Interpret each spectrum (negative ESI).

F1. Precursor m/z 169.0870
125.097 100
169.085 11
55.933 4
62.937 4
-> Ion C9H13O3-, likely [M-H]- of C9H14O3; structure open. Confidence 0.91. Elutes at 1204 s. Energy setting: 40.
Annotated peaks: 125.097: C8H13O-

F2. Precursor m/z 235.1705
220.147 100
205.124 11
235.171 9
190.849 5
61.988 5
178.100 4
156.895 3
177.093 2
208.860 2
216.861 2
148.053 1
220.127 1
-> Ion C15H23O2-, likely [M-H]- of C15H24O2; structure open. Likely class: Phenols. Confidence 1.00. Elutes at 1204 s. Energy setting: 40.
Chance of each structure for C15H24O2 [M-H]-: 31% 2,6-di-tert-butyl-4-methoxyphenol, COc1cc(C(C)(C)C)c(O)c(C(C)(C)C)c1; 16% 2,5-Di-tert-butyl-4-methoxyphenol, COc1cc(C(C)(C)C)c(O)cc1C(C)(C)C; 53% something else
Annotated peaks: 235.171: precursor; 220.147: C14H20O2-•; 205.124: C13H17O2-

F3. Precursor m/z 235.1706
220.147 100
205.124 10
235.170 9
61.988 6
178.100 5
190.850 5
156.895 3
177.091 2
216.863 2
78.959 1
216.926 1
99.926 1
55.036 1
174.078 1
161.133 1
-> Ion C15H23O2-, likely [M-H]- of C15H24O2; structure open. Likely class: Phenols. Confidence 0.99. Elutes at 1183 s. Energy setting: 40.
Chance of each structure for C15H24O2 [M-H]-: 31% 2,6-di-tert-butyl-4-methoxyphenol, COc1cc(C(C)(C)C)c(O)c(C(C)(C)C)c1; 16% 2,5-Di-tert-butyl-4-methoxyphenol, COc1cc(C(C)(C)C)c(O)cc1C(C)(C)C; 53% something else
Annotated peaks: 235.170: precursor; 220.147: C14H20O2-•; 205.124: C13H17O2-

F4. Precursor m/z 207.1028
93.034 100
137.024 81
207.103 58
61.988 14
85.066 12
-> Composition C12H15O3-; not identified further. Likely class: Benzene and substituted derivatives. Confidence 1.00. Elutes at 1182 s. Energy setting: 40.
Annotated peaks: 207.103: precursor; 137.024: C7H5O3-; 93.034: C6H5O-; 85.066: C5H9O-

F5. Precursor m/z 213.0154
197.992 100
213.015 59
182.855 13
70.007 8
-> Ion C7H5N2O6-, likely [M-H]- of C7H6N2O6; structure open. Confidence 0.91. Elutes at 1179 s. Energy setting: 40.
Chance of each structure for C7H6N2O6 [M-H]-: 9% 2-Methoxy-4,6-dinitrophenol, COc1cc([N+](=O)[O-])cc([N+](=O)[O-])c1O; 7% COc1cc([N+](=O)[O-])c(O)cc1[N+](=O)[O-] (in silico); 5% 3,5-dinitroguaiacol, COc1c(O)cc([N+](=O)[O-])cc1[N+](=O)[O-]; 79% something else

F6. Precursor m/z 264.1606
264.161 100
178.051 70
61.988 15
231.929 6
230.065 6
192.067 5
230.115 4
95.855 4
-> Composition C15H22NO3-; not identified further. Confidence 0.99. Elutes at 1212 s. Energy setting: 40.
Annotated peaks: 264.161: precursor; 192.067: C10H10NO3-; 178.051: C9H8NO3-

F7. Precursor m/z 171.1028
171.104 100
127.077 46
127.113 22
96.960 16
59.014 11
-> Composition C9H15O3-; not identified further. Confidence 0.99. Elutes at 1186 s. Energy setting: 40.
Annotated peaks: 171.104: precursor; 127.113: C8H15O-; 127.077: C7H11O2-; 59.014: C2H3O2-

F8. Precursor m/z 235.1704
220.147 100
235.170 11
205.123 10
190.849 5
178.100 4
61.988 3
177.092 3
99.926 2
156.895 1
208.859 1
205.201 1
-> Ion C15H23O2-, likely [M-H]- of C15H24O2; structure open. Confidence 1.00. Elutes at 1215 s. Energy setting: 40.
Chance of each structure for C15H24O2 [M-H]-: 31% 2,6-di-tert-butyl-4-methoxyphenol, COc1cc(C(C)(C)C)c(O)c(C(C)(C)C)c1; 16% 2,5-Di-tert-butyl-4-methoxyphenol, COc1cc(C(C)(C)C)c(O)cc1C(C)(C)C; 53% something else
Annotated peaks: 235.170: precursor; 220.147: C14H20O2-•; 205.123: C13H17O2-

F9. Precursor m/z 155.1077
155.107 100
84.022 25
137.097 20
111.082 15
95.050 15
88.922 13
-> Ion C9H15O2-, likely [M-H]- of C9H16O2; structure open. Confidence 0.84. Elutes at 1213 s. Energy setting: 40.
Annotated peaks: 155.107: precursor; 137.097: C9H13O-; 111.082: C7H11O-; 95.050: C6H7O-

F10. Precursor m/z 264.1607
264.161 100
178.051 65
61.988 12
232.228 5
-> Composition C15H22NO3-; not identified further. Confidence 0.93. Elutes at 1175 s. Energy setting: 40.
Annotated peaks: 264.161: precursor; 178.051: C9H8NO3-

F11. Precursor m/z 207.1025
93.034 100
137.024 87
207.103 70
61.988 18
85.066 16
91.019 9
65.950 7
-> Composition C12H15O3-; not identified further. Likely class: Benzene and substituted derivatives. Confidence 1.00. Elutes at 1206 s. Energy setting: 40.
Annotated peaks: 207.103: precursor; 137.024: C7H5O3-; 93.034: C6H5O-; 85.066: C5H9O-

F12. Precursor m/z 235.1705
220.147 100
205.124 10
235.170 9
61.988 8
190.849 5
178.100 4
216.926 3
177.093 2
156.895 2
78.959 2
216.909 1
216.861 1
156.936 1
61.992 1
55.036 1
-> Ion C15H23O2-, likely [M-H]- of C15H24O2; structure open. Likely class: Phenols. Confidence 0.99. Elutes at 1173 s. Energy setting: 40.
Chance of each structure for C15H24O2 [M-H]-: 31% 2,6-di-tert-butyl-4-methoxyphenol, COc1cc(C(C)(C)C)c(O)c(C(C)(C)C)c1; 16% 2,5-Di-tert-butyl-4-methoxyphenol, COc1cc(C(C)(C)C)c(O)cc1C(C)(C)C; 53% something else
Annotated peaks: 235.170: precursor; 220.147: C14H20O2-•; 205.124: C13H17O2-

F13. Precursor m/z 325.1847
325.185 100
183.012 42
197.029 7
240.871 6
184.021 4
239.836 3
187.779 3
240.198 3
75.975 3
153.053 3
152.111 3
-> Ion C18H29O3S-, likely [M-H]- of C18H30O3S; structure open. Likely class: Benzene and substituted derivatives. Confidence 0.94. Elutes at 1190 s. Energy setting: 40.
Chance of each structure for C18H30O3S [M-H]-: 27% 4-dodecan-3-ylbenzenesulfonic acid, CCCCCCCCCC(CC)c1ccc(S(=O)(=O)O)cc1; 7% 4-dodecan-6-ylbenzenesulfonic acid, CCCCCCC(CCCCC)c1ccc(S(=O)(=O)O)cc1; 5% 3-dodecan-3-ylbenzenesulfonic acid, CCCCCCCCCC(CC)c1cccc(S(=O)(=O)O)c1; 5% 4-dodecan-2-ylbenzenesulfonic acid, CCCCCCCCCCC(C)c1ccc(S(=O)(=O)O)cc1; 56% something else
Annotated peaks: 325.185: precursor; 183.012: C8H7O3S-

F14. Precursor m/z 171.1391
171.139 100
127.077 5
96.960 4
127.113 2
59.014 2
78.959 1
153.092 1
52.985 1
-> Ion C10H19O2-, likely [M-H]- of C10H20O2; structure open. Confidence 0.98. Elutes at 1167 s. Energy setting: 40.
Annotated peaks: 171.139: precursor; 127.113: C8H15O-; 127.077: C7H11O2-; 59.014: C2H3O2-

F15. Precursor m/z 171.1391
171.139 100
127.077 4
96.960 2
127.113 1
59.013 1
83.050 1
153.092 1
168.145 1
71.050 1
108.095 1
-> Ion C10H19O2-, likely [M-H]- of C10H20O2; structure open. Confidence 0.94. Elutes at 1188 s. Energy setting: 40.
Annotated peaks: 171.139: precursor; 127.113: C8H15O-; 127.077: C7H11O2-; 83.050: C5H7O-; 71.050: C4H7O-; 59.013: C2H3O2-

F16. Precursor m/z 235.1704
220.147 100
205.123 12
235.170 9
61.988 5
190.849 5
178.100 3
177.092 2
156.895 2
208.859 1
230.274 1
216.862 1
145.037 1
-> Ion C15H23O2-, likely [M-H]- of C15H24O2; structure open. Likely class: Phenols. Confidence 1.00. Elutes at 1194 s. Energy setting: 40.
Chance of each structure for C15H24O2 [M-H]-: 31% 2,6-di-tert-butyl-4-methoxyphenol, COc1cc(C(C)(C)C)c(O)c(C(C)(C)C)c1; 16% 2,5-Di-tert-butyl-4-methoxyphenol, COc1cc(C(C)(C)C)c(O)cc1C(C)(C)C; 53% something else
Annotated peaks: 235.170: precursor; 220.147: C14H20O2-•; 205.123: C13H17O2-

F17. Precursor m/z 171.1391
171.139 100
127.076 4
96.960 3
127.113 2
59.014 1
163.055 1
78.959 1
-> Ion C10H19O2-, likely [M-H]- of C10H20O2; structure open. Confidence 0.97. Elutes at 1178 s. Energy setting: 40.
Annotated peaks: 171.139: precursor; 127.113: C8H15O-; 127.076: C7H11O2-; 59.014: C2H3O2-

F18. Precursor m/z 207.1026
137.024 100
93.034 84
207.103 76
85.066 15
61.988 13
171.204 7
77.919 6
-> Composition C12H15O3-; not identified further. Likely class: Benzene and substituted derivatives. Confidence 1.00. Elutes at 1194 s. Energy setting: 40.
Annotated peaks: 207.103: precursor; 137.024: C7H5O3-; 93.034: C6H5O-; 85.066: C5H9O-

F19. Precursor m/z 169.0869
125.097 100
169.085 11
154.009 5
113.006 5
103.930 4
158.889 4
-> Ion C9H13O3-, likely [M-H]- of C9H14O3; structure open. Confidence 0.92. Elutes at 1215 s. Energy setting: 40.
Annotated peaks: 125.097: C8H13O-

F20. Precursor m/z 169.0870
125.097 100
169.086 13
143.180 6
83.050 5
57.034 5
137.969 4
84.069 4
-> Ion C9H13O3-, likely [M-H]- of C9H14O3; structure open. Confidence 0.91. Elutes at 1192 s. Energy setting: 40.
Annotated peaks: 169.086: precursor; 125.097: C8H13O-; 83.050: C5H7O-; 57.034: C3H5O-

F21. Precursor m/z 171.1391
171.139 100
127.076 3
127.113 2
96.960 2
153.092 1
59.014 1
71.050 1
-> Ion C10H19O2-, likely [M-H]- of C10H20O2; structure open. Confidence 0.96. Elutes at 1209 s. Energy setting: 40.
Annotated peaks: 171.139: precursor; 127.113: C8H15O-; 127.076: C7H11O2-; 71.050: C4H7O-; 59.014: C2H3O2-

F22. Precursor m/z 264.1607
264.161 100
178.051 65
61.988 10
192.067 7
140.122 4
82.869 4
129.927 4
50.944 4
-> Composition C15H22NO3-; not identified further. Confidence 0.99. Elutes at 1187 s. Energy setting: 40.
Annotated peaks: 264.161: precursor; 192.067: C10H10NO3-; 178.051: C9H8NO3-

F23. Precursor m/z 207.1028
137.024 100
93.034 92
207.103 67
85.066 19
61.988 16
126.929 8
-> Composition C12H15O3-; not identified further. Likely class: Benzene and substituted derivatives. Confidence 1.00. Elutes at 1170 s. Energy setting: 40.
Annotated peaks: 207.103: precursor; 137.024: C7H5O3-; 93.034: C6H5O-; 85.066: C5H9O-

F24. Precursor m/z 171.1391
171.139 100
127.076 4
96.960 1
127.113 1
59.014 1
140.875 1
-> Ion C10H19O2-, likely [M-H]- of C10H20O2; structure open. Confidence 0.97. Elutes at 1199 s. Energy setting: 40.
Annotated peaks: 171.139: precursor; 127.113: C8H15O-; 127.076: C7H11O2-; 59.014: C2H3O2-

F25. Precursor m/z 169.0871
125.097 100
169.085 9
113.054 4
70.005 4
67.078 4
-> Ion C9H13O3-, likely [M-H]- of C9H14O3; structure open. Confidence 0.91. Elutes at 1181 s. Energy setting: 40.
Annotated peaks: 169.085: precursor; 125.097: C8H13O-

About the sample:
Acquired on: Thermo Q Exactive HF-X Orbitrap
Study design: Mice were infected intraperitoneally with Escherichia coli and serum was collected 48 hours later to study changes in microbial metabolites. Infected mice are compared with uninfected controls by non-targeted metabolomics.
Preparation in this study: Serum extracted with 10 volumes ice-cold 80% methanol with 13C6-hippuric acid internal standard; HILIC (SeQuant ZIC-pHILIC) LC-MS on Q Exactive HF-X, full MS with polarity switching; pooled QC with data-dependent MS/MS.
Run type: pooled QC
Method: negative ion data-dependent MS/MS
Sample: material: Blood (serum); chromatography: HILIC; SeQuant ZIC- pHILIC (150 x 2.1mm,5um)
Dataset: Aromatic Microbial Metabolite Hippuric Acid Potentiates Pro-Inflammatory Responses in Macrophages through TLR-MyD88 Signaling and Lipid Remodeling - Non-targeted metabolomics of C57BL/6 mice infected with Escherichia coli
